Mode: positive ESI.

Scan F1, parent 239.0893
mz:95.0463 int:0.196 <C4H8NaO+ (loss of C6H8O4)> | mz:165.1886 int:0.129 | mz:207.0916 int:0.043 | mz:239.0880 int:1.000 <C10H16NaO5+ precursor>
Annotation: Composition C10H16NaO5+; not identified further. This ion alone may not settle the call. Retention time: 2.7 min.

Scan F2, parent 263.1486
mz:97.1027 int:0.220 <C7H13+ (loss of C5H10O6)> | mz:99.0444 int:0.145 <C5H7O2+ (loss of C7H16O4)> | mz:107.0870 int:0.110 <C8H11+ (loss of C4H12O6)> | mz:109.1000 int:0.064 <C8H13+ (loss of C4H10O6)> | mz:125.0974 int:0.255 <C8H13O+ (loss of C4H10O5)> | mz:126.1024 int:0.071 | mz:127.0479 int:0.021 | mz:153.0919 int:0.074 <C9H13O2+ (loss of C3H10O4)> | mz:163.0660 int:0.071 | mz:171.0995 int:0.092 | mz:172.1090 int:0.064 | mz:189.1113 int:0.539 <C9H17O4+ (loss of C3H6O2)> | mz:190.0970 int:0.082 | mz:191.0235 int:0.067 | mz:191.1143 int:0.071 | mz:218.9347 int:0.096 | mz:227.1261 int:0.837 <C12H19O4+ (loss of 2 H2O)> | mz:228.1270 int:0.149 | mz:237.9904 int:0.053 | mz:245.0372 int:0.085 | mz:245.1386 int:1.000 <C12H21O5+ (loss of H2O)> | mz:245.1806 int:0.103 | mz:245.2150 int:0.089 | mz:246.1403 int:0.216 | mz:247.0239 int:0.053 | mz:261.1357 int:0.085 | mz:261.1840 int:0.060
Annotation: Ion C12H23O6+, likely [M+H]+ of C12H22O6; structure open. Likely class: Hydroxy acids and derivatives. Retention time: 3.0 min.

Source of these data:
Acquired on: maXis
Run details: run type: blank; method: reverse phase C18, positive ESI, Maxis Impact II
Data set: Lululemon clothes study
